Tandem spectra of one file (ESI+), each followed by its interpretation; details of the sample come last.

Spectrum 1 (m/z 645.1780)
322.0445 7 C16H11NaO6+•
331.0999 29 C12H20NaO9+
337.0680 54 C17H14NaO6+
499.1207 3 C23H24NaO11+
645.1789 100 C29H34NaO15+ (precursor)
Result: [M+Na]+ of C29H34O15: Pectolinarin, COc1ccc(-c2cc(=O)c3c(O)c(OC)c(OC4OC(COC5OC(C)C(O)C(O)C5O)C(O)C(O)C4O)cc3o2)cc1, or an isomer much like it. Likely class: Flavonoids. Elutes at 319 s.

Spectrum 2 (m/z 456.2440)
57.0707 27 C4H9+
73.0290 46 C3H5O2+
85.0290 91 C4H5O2+
97.0288 57 C5H5O2+
115.0392 63 C5H7O3+
127.0391 50 C6H7O3+
133.0496 88 C5H9O4+
145.0495 100 C6H9O4+
145.1223 27 C8H17O2+
289.1646 29 C14H25O6+
Result: C19H38NO11+; most likely C19H34O11 as [M+NH4]+. No structure assigned. Elutes at 304 s.

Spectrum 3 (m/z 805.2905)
167.0703 62 C9H11O3+
181.0497 61 C9H9O4+
191.0702 29 C11H11O3+
233.0821 27
235.0962 24 C13H15O4+
357.1329 23 C20H21O6+
385.1287 100 C21H21O7+
387.1447 19 C21H23O7+
417.1548 38 C22H25O8+
643.2401 65 C33H39O13+
Result: Composition C39H49O18+; not identified further. Likely class: Lignan glycosides. Elutes at 284 s.

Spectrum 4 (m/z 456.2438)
57.0343 21 C3H5O+
57.0706 18 C4H9+
73.0291 78 C3H5O2+
85.0290 51 C4H5O2+
97.0288 69 C5H5O2+
115.0392 100 C5H7O3+
127.0391 32 C6H7O3+
133.0497 28 C5H9O4+
145.0496 53 C6H9O4+
289.1647 18 C14H25O6+
Result: C19H38NO11+; most likely C19H34O11 as [M+NH4]+. No structure assigned. Likely class: Fatty Acyls. Elutes at 306 s.
Structure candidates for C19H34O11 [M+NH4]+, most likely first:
- CCCCCCCC(=O)OC1OC(COC2OCC(O)C(O)C2O)C(O)C(O)C1O (in silico) 21%
- other 79%

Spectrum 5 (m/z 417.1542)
167.0703 100 C9H11O3+
173.0598 15 C11H9O2+
181.0495 69 C9H9O4+
191.0703 59 C11H11O3+
205.0861 5 C12H13O3+
233.0807 19 C13H13O4+
235.0964 9 C13H15O4+
331.1725 5
373.1830 33
387.1437 22 C21H23O7+
Result: Composition C22H25O8+; not identified further. Likely class: Furanoid lignans. Elutes at 298 s.

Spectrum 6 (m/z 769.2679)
167.0703 34 C9H11O3+
211.0961 10 C11H15O4+
219.0634 7 C10H12NaO4+
351.1044 16 C15H20NaO8+
360.1519 8 C27H20O+•
361.1549 9
365.1205 19 C16H22NaO8+
410.1335 27 C21H23NaO7+•
607.2139 48 C31H36NaO11+
769.2670 100 C37H46NaO16+ (precursor)
Result: C37H46NaO16+; most likely C37H46O16 as [M+Na]+. No structure assigned. Another ion of the same compound would help confirm this. Elutes at 284 s.

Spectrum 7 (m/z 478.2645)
85.0290 22 C4H5O2+
95.0860 12 C7H11+
105.0186 25 C3H5O4+
107.0859 13 C8H11+
121.1014 29 C9H13+
127.0391 26 C6H7O3+
145.0496 13 C6H9O4+
177.1638 100 C13H21+
195.1745 19 C13H23O+
231.0499 9 C9H11O7+
Result: C22H40NO10+; most likely C22H36O10 as [M+NH4]+. No structure assigned. Elutes at 299 s.

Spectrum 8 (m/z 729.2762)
153.0547 76 C8H9O3+
167.0702 28 C9H11O3+
187.0757 10 C12H11O2+
216.0780 12 C13H12O3+•
229.0860 9 C14H13O3+
307.0966 58 C19H15O4+
309.1120 10 C19H17O4+
339.1227 100 C20H19O5+
341.1385 16 C20H21O5+
351.1226 27 C21H19O5+
Result: Composition C37H45O15+; not identified further. Elutes at 289 s.

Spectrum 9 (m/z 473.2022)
59.0499 8 C3H7O+
85.0290 7 C4H5O2+
101.0601 9 C5H9O2+
107.0859 30 C8H11+
127.0391 10 C6H7O3+
151.1118 13 C10H15O+
161.1325 6 C12H17+
189.1275 11 C13H17O+
207.1380 100 C13H19O2+
225.1485 83 C13H21O3+
Result: Composition C22H33O11+; not identified further. Elutes at 288 s.

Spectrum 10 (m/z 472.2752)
61.0293 3
69.0342 4
85.0289 85 C4H5O2+
91.0395 7 C3H7O3+
97.0288 19 C5H5O2+
99.0445 3
109.0287 6 C6H5O2+
127.0391 40 C6H7O3+
145.0495 100 C6H9O4+
163.0601 32 C6H11O5+
Result: C20H42NO11+; most likely C20H38O11 as [M+NH4]+. No structure assigned. Likely class: Fatty Acyls. Elutes at 305 s.
Structure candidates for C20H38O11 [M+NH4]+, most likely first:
- CCCCCCCCOC1OC(CO)C(OC2OC(CO)C(O)C(O)C2O)C(O)C1O 18%
- other 82%

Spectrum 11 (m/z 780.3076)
131.0494 54 C9H7O+
151.0391 32 C8H7O3+
163.0753 62 C10H11O2+
167.0704 100 C9H11O3+
179.0706 29 C10H11O3+
203.0708 25 C12H11O3+
207.0653 86 C11H11O4+
219.0651 54 C12H11O4+
221.0809 99 C12H13O4+
403.1394 60 C21H23O8+
Result: C37H50NO17+; most likely C37H46O17 as [M+NH4]+. No structure assigned. Likely class: Lignan glycosides. Elutes at 287 s.

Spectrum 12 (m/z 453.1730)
85.0286 1
185.0418 1
203.0526 13 C6H12NaO6+
229.1195 2 C13H18NaO2+
247.1307 3 C13H20NaO3+
273.1100 2 C14H18NaO4+
291.1204 24 C14H20NaO5+
409.1827 13 C19H30NaO8+
453.1725 100 C20H30NaO10+ (precursor)
Result: C20H30NaO10+; most likely C20H30O10 as [M+Na]+. No structure assigned. Elutes at 303 s.

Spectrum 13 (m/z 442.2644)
69.0342 10 C4H5O+
73.0290 50 C3H5O2+
85.0289 82 C4H5O2+
97.0288 46 C5H5O2+
115.0392 34 C5H7O3+
127.0391 46 C6H7O3+
133.0496 55 C5H9O4+
145.0495 100 C6H9O4+
163.0601 36 C6H11O5+
259.0812 10
Result: Level 2: 2-octoxy-6-[[(2S,3R,4S,5R)-3,4,5-trihydroxyoxan-2-yl]oxymethyl]oxane-3,4,5-triol | C19H36O10 | [M+NH4]+ | CCCCCCCCOC1OC(COC2OCC(O)C(O)C2O)C(O)C(O)C1O No standard was run, so an isomer is possible. Elutes at 316 s.

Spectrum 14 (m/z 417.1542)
167.0703 100 C9H11O3+
173.0597 14 C11H9O2+
181.0495 61 C9H9O4+
191.0703 33 C11H11O3+
205.0855 6 C12H13O3+
233.0809 19 C13H13O4+
235.0970 7 C13H15O4+
381.1347 3
387.1430 21
417.1539 41 C22H25O8+ (precursor)
Result: Composition C22H25O8+; not identified further. Likely class: Furanoid lignans. Elutes at 314 s.

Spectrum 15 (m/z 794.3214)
167.0702 27 C9H11O3+
181.0496 50 C9H9O4+
191.0702 100 C11H11O3+
219.1015 9 C13H15O3+
235.0964 10 C13H15O4+
263.0913 41 C14H15O5+
357.1334 13 C20H21O6+
359.1500 9 C20H23O6+
385.1272 23
417.1541 39 C22H25O8+
Result: C38H52NO17+; most likely C38H48O17 as [M+NH4]+. No structure assigned. Likely class: Lignan glycosides. Elutes at 299 s.

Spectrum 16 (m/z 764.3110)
153.0546 100 C8H9O3+
167.0704 14 C9H11O3+
247.0963 11 C14H15O4+
307.0964 19 C19H15O4+
325.1069 66 C19H17O5+
339.1233 52 C20H19O5+
341.1406 10
351.1215 8
357.1330 88 C20H21O6+
369.1331 14 C21H21O6+
Result: C37H50NO16+; most likely C37H46O16 as [M+NH4]+. No structure assigned. Likely class: 2-arylbenzofuran flavonoids. Elutes at 291 s.
Structure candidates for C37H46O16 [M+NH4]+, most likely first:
- COc1cc(C(O)C(CO)Oc2c(OC)cc(C3Oc4c(OC)cc(C=CCO)cc4C3COC3OC(CO)C(O)C(O)C3O)cc2OC)ccc1O 13%
- COc1cc(C(O)C(CO)Oc2c(OC)cc(C3Oc4c(OC)cc(C=CCO)cc4C3CO)cc2OC)ccc1OC1OC(CO)C(O)C(O)C1O (in silico) 3%
- other 84%

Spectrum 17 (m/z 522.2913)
81.0705 34 C6H9+
105.0704 22 C8H9+
109.1014 25 C8H13+
119.0857 60 C9H11+
127.1120 35 C8H15O+
133.1012 28 C10H13+
135.1169 91 C10H15+
147.1169 22 C11H15+
203.1796 100 C15H23+
221.1899 78 C15H25O+
Result: C24H44NO11+; most likely C24H40O11 as [M+NH4]+. No structure assigned. Elutes at 309 s.

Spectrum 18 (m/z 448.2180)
125.0598 32 C7H9O2+
143.0703 38 C7H11O3+
163.1117 61 C11H15O+
173.0961 33 C12H13O+
187.1117 26 C13H15O+
191.1067 42 C12H15O2+
205.1223 28 C13H17O2+
215.1068 49 C14H15O2+
233.1171 100 C14H17O3+
251.1276 35 C14H19O4+
Result: C20H34NO10+; most likely C20H30O10 as [M+NH4]+. No structure assigned. Elutes at 287 s.
Structure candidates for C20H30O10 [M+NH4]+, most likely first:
- CC(C=CC(=O)O)=CC=CCC(OC1OC(CO)C(O)C(O)C1O)C(C)CC(=O)O 41%
- other 59%

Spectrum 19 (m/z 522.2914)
81.0704 32 C6H9+
109.1015 28 C8H13+
119.0857 66 C9H11+
123.1170 21 C9H15+
127.1118 35 C8H15O+
133.1012 35 C10H13+
135.1169 96 C10H15+
147.1168 24 C11H15+
203.1795 100 C15H23+
221.1900 77 C15H25O+
Result: C24H44NO11+; most likely C24H40O11 as [M+NH4]+. No structure assigned. Elutes at 307 s.

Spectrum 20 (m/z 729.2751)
153.0546 67 C8H9O3+
167.0703 21 C9H11O3+
187.0755 8 C12H11O2+
216.0779 8
229.0862 10 C14H13O3+
307.0963 46 C19H15O4+
323.1275 8 C20H19O4+
339.1225 100 C20H19O5+
341.1385 12 C20H21O5+
351.1225 31 C21H19O5+
Result: Composition C37H45O15+; not identified further. Elutes at 285 s.

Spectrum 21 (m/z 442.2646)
69.0341 8 C4H5O+
73.0290 21 C3H5O2+
85.0289 88 C4H5O2+
97.0288 32 C5H5O2+
115.0392 20 C5H7O3+
127.0391 45 C6H7O3+
133.0495 34 C5H9O4+
145.0495 100 C6H9O4+
163.0600 31 C6H11O5+
187.1327 23
Result: [M+NH4]+, C19H36O10, CCCCCCCCOC1OC(COC2OCC(O)C(O)C2O)C(O)C(O)C1O, 2-octoxy-6-[[(2S,3R,4S,5R)-3,4,5-trihydroxyoxan-2-yl]oxymethyl]oxane-3,4,5-triol [level 2] Isomers are not excluded. Elutes at 318 s.

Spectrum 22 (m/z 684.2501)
127.0393 17 C6H7O3+
167.0703 25 C9H11O3+
173.0598 19 C11H9O2+
205.0859 100 C12H13O3+
217.0857 22 C13H13O3+
235.0963 23 C13H15O4+
265.1072 31 C14H17O5+
330.1100 14 C18H18O6+•
383.1484 16 C22H23O6+
401.1596 16 C22H25O7+
Result: C31H42NO16+; most likely C31H38O16 as [M+NH4]+. No structure assigned. Likely class: Lignan glycosides. Elutes at 294 s.
Structure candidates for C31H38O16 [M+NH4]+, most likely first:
- COc1cc(C2OCC3C(c4cc(OC)c(OC5OC(COC(=O)CC(=O)O)C(O)C(O)C5O)c(OC)c4)OCC23)cc(OC)c1O (in silico) 22%
- other 78%

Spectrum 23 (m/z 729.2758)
153.0547 73 C8H9O3+
167.0703 29 C9H11O3+
187.0755 10 C12H11O2+
216.0783 9
229.0860 10 C14H13O3+
307.0964 53 C19H15O4+
309.1124 11 C19H17O4+
339.1227 100 C20H19O5+
341.1381 18 C20H21O5+
351.1226 29 C21H19O5+
Result: Composition C37H45O15+; not identified further. Elutes at 290 s.

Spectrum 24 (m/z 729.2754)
153.0547 58 C8H9O3+
167.0703 20 C9H11O3+
187.0755 9 C12H11O2+
216.0782 8
229.0863 9 C14H13O3+
307.0964 45 C19H15O4+
309.1114 6
339.1226 100 C20H19O5+
341.1388 11 C20H21O5+
351.1221 29 C21H19O5+
Result: Composition C37H45O15+; not identified further. Elutes at 286 s.

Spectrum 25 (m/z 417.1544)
131.0493 4
167.0703 100 C9H11O3+
173.0598 16 C11H9O2+
181.0495 67 C9H9O4+
191.0703 58 C11H11O3+
205.0860 6 C12H13O3+
233.0809 18 C13H13O4+
235.0960 8 C13H15O4+
387.1435 19 C21H23O7+
417.1543 43 C22H25O8+ (precursor)
Result: Composition C22H25O8+; not identified further. Likely class: Furanoid lignans. Elutes at 297 s.

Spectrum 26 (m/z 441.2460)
97.0285 1 C5H5O2+
179.8904 1
201.0369 11 C6H10NaO6+
203.0524 6 C6H12NaO6+
261.1822 6 C15H26NaO2+
263.1981 14 C15H28NaO2+
287.0379 3
289.0513 2
326.9608 1
441.2464 100 C21H38NaO8+ (precursor)
Result: C21H38NaO8+; most likely C21H38O8 as [M+Na]+. No structure assigned. Elutes at 294 s.

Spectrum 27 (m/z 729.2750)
153.0546 77 C8H9O3+
167.0703 30 C9H11O3+
187.0752 11 C12H11O2+
216.0780 11 C13H12O3+•
229.0865 8 C14H13O3+
307.0963 47 C19H15O4+
309.1116 13 C19H17O4+
339.1226 100 C20H19O5+
341.1379 19 C20H21O5+
351.1224 27 C21H19O5+
Result: Composition C37H45O15+; not identified further. Elutes at 291 s.

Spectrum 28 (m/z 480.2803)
85.0290 54 C4H5O2+
105.0186 100 C3H5O4+
109.1015 34 C8H13+
123.1171 53 C9H15+
127.0392 69 C6H7O3+
137.1326 25 C10H17+
145.0496 46 C6H9O4+
179.1794 78 C13H23+
197.1901 69 C13H25O+
231.0498 41 C9H11O7+
Result: C22H42NO10+; most likely C22H38O10 as [M+NH4]+. No structure assigned. Elutes at 304 s.

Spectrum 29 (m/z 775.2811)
167.0702 79 C9H11O3+
181.0496 56 C9H9O4+
233.0810 20 C13H13O4+
235.0970 26 C13H15O4+
357.1334 30 C20H21O6+
385.1277 100 C21H21O7+
387.1442 30 C21H23O7+
417.1547 37 C22H25O8+
613.2322 22
775.2781 20 C38H47O17+ (precursor)
Result: Composition C38H47O17+; not identified further. Elutes at 288 s.

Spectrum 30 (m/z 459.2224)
85.0288 3
105.0187 3
119.0858 16 C9H11+
127.0389 4 C6H7O3+
133.1013 21 C10H13+
135.1171 3
145.0497 2
175.1481 100 C13H19+
193.1589 9 C13H21O+
211.1693 4 C13H23O2+
Result: Composition C22H35O10+; not identified further. Elutes at 292 s.

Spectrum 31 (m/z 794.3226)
167.0703 22 C9H11O3+
181.0495 48 C9H9O4+
191.0703 100 C11H11O3+
219.1014 11 C13H15O3+
235.0961 9 C13H15O4+
263.0914 41 C14H15O5+
325.1069 8 C19H17O5+
357.1336 11 C20H21O6+
385.1281 22 C21H21O7+
417.1544 38 C22H25O8+
Result: C38H52NO17+; most likely C38H48O17 as [M+NH4]+. No structure assigned. Likely class: Lignan glycosides. Elutes at 297 s.

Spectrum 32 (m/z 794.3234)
167.0703 25 C9H11O3+
181.0496 48 C9H9O4+
191.0703 100 C11H11O3+
219.1013 11 C13H15O3+
233.0806 10 C13H13O4+
235.0963 11 C13H15O4+
263.0915 42 C14H15O5+
357.1334 12 C20H21O6+
385.1279 24 C21H21O7+
417.1542 37 C22H25O8+
Result: C38H52NO17+; most likely C38H48O17 as [M+NH4]+. No structure assigned. Likely class: Lignan glycosides. Elutes at 298 s.

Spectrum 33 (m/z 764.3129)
153.0546 79 C8H9O3+
167.0702 15 C9H11O3+
247.0966 11 C14H15O4+
307.0963 21 C19H15O4+
325.1069 68 C19H17O5+
339.1226 72 C20H19O5+
341.1382 12 C20H21O5+
357.1330 100 C20H21O6+
369.1330 16 C21H21O6+
387.1434 17 C21H23O7+
Result: C37H50NO16+; most likely C37H46O16 as [M+NH4]+. No structure assigned. Likely class: 2-arylbenzofuran flavonoids. Elutes at 290 s.
Structure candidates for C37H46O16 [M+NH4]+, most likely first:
- COc1cc(C(O)C(CO)Oc2c(OC)cc(C3Oc4c(OC)cc(C=CCO)cc4C3COC3OC(CO)C(O)C(O)C3O)cc2OC)ccc1O 13%
- COc1cc(C(O)C(CO)Oc2c(OC)cc(C3Oc4c(OC)cc(C=CCO)cc4C3CO)cc2OC)ccc1OC1OC(CO)C(O)C(O)C1O (in silico) 3%
- other 84%

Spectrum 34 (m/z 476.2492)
85.0290 44 C4H5O2+
105.0186 67 C3H5O4+
109.0289 19 C6H5O2+
123.1168 49 C9H15+
127.0391 61 C6H7O3+
145.0492 32 C6H9O4+
175.1481 71 C13H19+
193.1587 100 C13H21O+
211.1692 36 C13H23O2+
231.0500 26 C9H11O7+
Result: C22H38NO10+; most likely C22H34O10 as [M+NH4]+. No structure assigned. Likely class: Prenol lipids. Elutes at 309 s.
Structure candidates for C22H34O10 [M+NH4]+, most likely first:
- CC1=CC(=O)CC(C)(C)C1CCC(C)OC1OC(COC(=O)CC(=O)O)C(O)C(O)C1O 30%
- other 70%

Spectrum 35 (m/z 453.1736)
114.0552 1
177.0545 1 C10H9O3+
185.0424 2 C6H10NaO5+
203.0527 13 C6H12NaO6+
229.1202 2 C13H18NaO2+
247.1305 2 C13H20NaO3+
273.1100 1 C14H18NaO4+
291.1204 20 C14H20NaO5+
409.1833 5 C19H30NaO8+
453.1727 100 C20H30NaO10+ (precursor)
Result: C20H30NaO10+; most likely C20H30O10 as [M+Na]+. No structure assigned. Elutes at 287 s.

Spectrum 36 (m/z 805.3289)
166.0865 6 C9H12NO2+
337.1181 13 C19H17N2O4+
357.1440 14 C19H21N2O5+
369.1438 6 C20H21N2O5+
490.1968 15 C27H28N3O6+
520.2078 57 C28H30N3O7+
521.2155 7
522.2234 100 C28H32N3O7+
643.2759 4
684.2753 9 C34H42N3O12+
Result: C41H49N4O13+; most likely C41H48N4O13 as [M+H]+. No structure assigned. Elutes at 314 s.

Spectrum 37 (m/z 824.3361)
149.0598 9 C9H9O2+
167.0703 12 C9H11O3+
177.0546 15 C10H9O3+
181.0496 24 C9H9O4+
181.0858 18 C10H13O3+
191.0703 47 C11H11O3+
209.0809 100 C11H13O4+
263.0914 18 C14H15O5+
385.1286 9 C21H21O7+
417.1537 19 C22H25O8+
Result: C39H54NO18+; most likely C39H50O18 as [M+NH4]+. No structure assigned. Likely class: Lignan glycosides. Elutes at 299 s.
Structure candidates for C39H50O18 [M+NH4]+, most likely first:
- COc1cc(C2OCC3C(c4cc(OC)c(OC(CO)C(O)c5cc(OC)c(OC6OC(CO)C(O)C(O)C6O)c(OC)c5)c(OC)c4)OCC23)cc(OC)c1O 9%
- COc1cc(C(O)C(CO)Oc2c(OC)cc(C3OCC4C(c5cc(OC)c(OC6OC(CO)C(O)C(O)C6O)c(OC)c5)OCC34)cc2OC)cc(OC)c1O 7%
- other 84%

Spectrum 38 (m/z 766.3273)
182.0812 50 C9H12NO3+
209.0808 16 C11H13O4+
219.1018 41 C13H15O3+
327.1219 17
329.1378 68 C19H21O5+
339.1227 28 C20H19O5+
357.1345 29 C20H21O6+
359.1482 75
371.1484 100 C21H23O6+
389.1595 43 C21H25O7+
Result: Composition C37H52NO16+; not identified further. Elutes at 287 s.

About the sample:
Organism: Kerria japonica
Instrument: Orbitrap Fusion
Preparation in this study: Methanolic extracts of plant tissue analysed on an Orbitrap Fusion mass spectrometer.
Extract: methanol
Method: Orbitrap Fusion
Material: leaf
Study: Moroidin producing plant extracts
